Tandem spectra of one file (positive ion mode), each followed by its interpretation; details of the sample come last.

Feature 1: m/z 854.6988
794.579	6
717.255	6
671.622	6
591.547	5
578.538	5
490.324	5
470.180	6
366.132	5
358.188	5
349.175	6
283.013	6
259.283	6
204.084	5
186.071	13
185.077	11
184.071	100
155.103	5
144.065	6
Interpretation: ether phosphatidylcholine; PC O-42:3; C50H96NO7P; [M+H]+. Retention 7.3 min.
Annotated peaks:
144.065: C6H10NO3+
349.175: C16H30O6P+
591.547: C35H76O4P+

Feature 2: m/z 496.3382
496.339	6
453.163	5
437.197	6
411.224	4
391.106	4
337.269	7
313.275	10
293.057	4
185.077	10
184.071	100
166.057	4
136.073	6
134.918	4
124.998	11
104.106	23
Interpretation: lysophosphatidylcholine; LPC 16:0; C24H50NO7P; [M+H]+. Retention 6.3 min.
Annotated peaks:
104.106: C5H14NO+
124.998: C2H6O4P+
313.275: C22H35N+•
496.339: C24H51NO7P+ (precursor)

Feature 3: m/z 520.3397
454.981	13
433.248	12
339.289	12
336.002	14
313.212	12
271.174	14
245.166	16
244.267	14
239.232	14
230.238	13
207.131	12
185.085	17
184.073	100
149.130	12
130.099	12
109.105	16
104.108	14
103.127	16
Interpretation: [M+H]+ of LPC 18:2, C26H50NO7P (rule-based lipid annotation). Double-bond position and branching are not determined. Retention 5.7 min.
Annotated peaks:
104.108: C5H14NO+
313.212: C14H34O5P+
339.289: C21H39O3+ (loss of C5H12NO4P)

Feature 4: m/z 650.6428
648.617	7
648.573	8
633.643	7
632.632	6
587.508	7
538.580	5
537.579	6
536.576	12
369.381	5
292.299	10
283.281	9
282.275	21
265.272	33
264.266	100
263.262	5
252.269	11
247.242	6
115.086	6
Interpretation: ceramide; Cer 18:1;O2/24:0; C42H83NO3; [M+H]+. Retention 11.6 min.
Annotated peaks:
247.242: C18H31+
252.269: C17H34N+
264.266: C18H34N+
292.299: C20H38N+
536.576: C36H74NO+ (loss of C6H10O2)
632.632: C42H82NO2+ (loss of H2O)

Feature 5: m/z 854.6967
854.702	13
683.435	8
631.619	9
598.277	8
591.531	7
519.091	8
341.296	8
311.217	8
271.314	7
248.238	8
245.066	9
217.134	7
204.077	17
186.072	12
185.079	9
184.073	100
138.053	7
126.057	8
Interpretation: [M+H]+ of PC O-42:3, C50H96NO7P (rule-based lipid annotation). Retention 7.4 min.
Annotated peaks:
138.053: C7H8NO2+
204.077: C8H15NO3P+
591.531: C38H71O4+
854.702: C50H97NO7P+ (precursor)

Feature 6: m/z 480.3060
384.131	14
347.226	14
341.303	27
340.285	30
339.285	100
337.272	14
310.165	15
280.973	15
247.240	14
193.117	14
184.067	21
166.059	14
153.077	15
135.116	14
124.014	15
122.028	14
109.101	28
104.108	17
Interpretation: Fragments are those of a lysophosphatidylethanolamine. Mass fits LPE 18:1, C23H46NO7P, as [M+H]+. Retention 6.6 min.
Annotated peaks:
109.101: C8H13+
135.116: C10H15+
247.240: C18H31+
337.272: C21H37O3+ (loss of C2H10NO4P)
341.303: C21H41O3+ (loss of C2H6NO4P)

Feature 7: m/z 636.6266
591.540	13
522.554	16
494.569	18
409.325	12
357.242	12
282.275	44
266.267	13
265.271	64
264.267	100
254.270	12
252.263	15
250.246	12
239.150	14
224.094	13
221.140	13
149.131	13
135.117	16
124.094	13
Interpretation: [M+H]+ of Cer 18:1;O2/23:0, C41H81NO3 (rule-based lipid annotation). Retention 12.4 min.
Annotated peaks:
135.117: C10H15+
149.131: C11H17+
264.267: C18H34N+

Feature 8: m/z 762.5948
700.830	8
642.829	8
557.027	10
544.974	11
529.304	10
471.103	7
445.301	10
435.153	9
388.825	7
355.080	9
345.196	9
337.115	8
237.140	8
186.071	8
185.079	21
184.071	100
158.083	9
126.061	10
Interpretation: PC 34:0, C42H84NO8P, [M+H]+; phosphatidylcholine by its class-specific fragments. Retention 5.4 min.
Annotated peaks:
185.079: C9H13O4+

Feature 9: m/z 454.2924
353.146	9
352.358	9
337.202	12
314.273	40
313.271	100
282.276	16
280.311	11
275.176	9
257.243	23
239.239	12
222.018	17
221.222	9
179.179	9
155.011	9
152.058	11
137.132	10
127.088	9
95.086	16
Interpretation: Level 3: LPE 16:0 | C21H44NO7P | [M+H]+. Retention 6.5 min.
Annotated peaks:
95.086: C7H11+
137.132: C10H17+
179.179: C13H23+
275.176: C14H28O3P+ (loss of C7H17NO4)
282.276: C18H36NO+ (loss of C3H9O6P)
313.271: C19H37O3+ (loss of C2H8NO4P)

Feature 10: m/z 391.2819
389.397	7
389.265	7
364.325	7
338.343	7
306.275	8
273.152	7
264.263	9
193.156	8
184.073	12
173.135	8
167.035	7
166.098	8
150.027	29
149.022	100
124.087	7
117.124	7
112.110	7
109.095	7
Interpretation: C24H39O4+; most likely C24H38O4 as [M+H]+. No structure assigned. Likely class: Benzene and substituted derivatives. Retention 9.4 min.
Annotated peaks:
149.022: C8H5O3+
Structure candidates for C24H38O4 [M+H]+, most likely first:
Dioctyl Phthalate, CCCCCCCCOC(=O)c1ccccc1C(=O)OCCCCCCCC (0.06)
Di-n-2-propylpentylphthalate, CCCC(CCC)COC(=O)c1ccccc1C(=O)OCC(CCC)CCC (0.05)
none of these (0.89)

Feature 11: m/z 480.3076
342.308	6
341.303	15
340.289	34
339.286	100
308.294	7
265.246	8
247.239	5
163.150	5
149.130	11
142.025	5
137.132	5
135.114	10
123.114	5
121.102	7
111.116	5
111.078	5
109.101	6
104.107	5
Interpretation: Level 3: LPE 18:1 | C23H46NO7P | [M+H]+. Double-bond position and branching are not determined. Retention 6.7 min.
Annotated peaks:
109.101: C8H13+
111.116: C8H15+
137.132: C10H17+
142.025: C2H9NO4P+
308.294: C20H38NO+ (loss of C3H9O6P)
339.286: C21H39O3+ (loss of C2H8NO4P)
341.303: C21H41O3+ (loss of C2H6NO4P)

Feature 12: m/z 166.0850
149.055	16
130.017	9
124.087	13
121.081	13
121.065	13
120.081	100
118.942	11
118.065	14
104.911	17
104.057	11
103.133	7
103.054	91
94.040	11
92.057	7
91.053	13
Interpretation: C9H12NO2+; most likely C9H11NO2 as [M+H]+. No structure assigned. Retention 1.0 min.
Annotated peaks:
91.053: C7H7+ (loss of C2H5NO2)
94.040: C6H6O+•
103.054: C8H7+ (loss of CH5NO2)
118.065: C8H8N+ (loss of CH4O2)
120.081: C8H10N+ (loss of CH2O2)
121.065: C8H9O+ (loss of CH3NO)
Structure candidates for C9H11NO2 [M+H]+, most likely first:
Atrolactamide, CC(O)(C(N)=O)c1ccccc1 (0.24)
Phenylalanine, NC(Cc1ccccc1)C(=O)O (0.05)
none of these (0.71)

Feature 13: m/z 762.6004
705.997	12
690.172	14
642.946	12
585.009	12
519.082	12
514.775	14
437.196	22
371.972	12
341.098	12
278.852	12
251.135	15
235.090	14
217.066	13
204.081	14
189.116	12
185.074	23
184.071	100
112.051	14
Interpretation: [M+H]+ of PC 34:0, C42H84NO8P (rule-based lipid annotation). Retention 5.5 min.
Annotated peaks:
204.081: C15H10N+

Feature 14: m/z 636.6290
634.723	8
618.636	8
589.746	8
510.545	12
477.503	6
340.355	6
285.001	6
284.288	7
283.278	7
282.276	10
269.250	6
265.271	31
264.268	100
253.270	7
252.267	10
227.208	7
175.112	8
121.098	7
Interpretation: Head-group and chain ions give ceramide: Cer 18:1;O2/23:0, C41H81NO3, [M+H]+. Retention 12.9 min.
Annotated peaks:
252.267: C17H34N+
264.268: C18H34N+
340.355: C22H46NO+
477.503: C33H65O+ (loss of C8H17NO2)

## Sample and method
Organism: Homo sapiens
Acquired on: maXis
Material: cystic fibrosis sputum
Treatment: culture in medium at set pH
Dose: pH 6.5
Clinical group: cystic fibrosis
Title: WinCF pH Experiment Dec 2015
Keywords: Cystic Fibrosis
Accession: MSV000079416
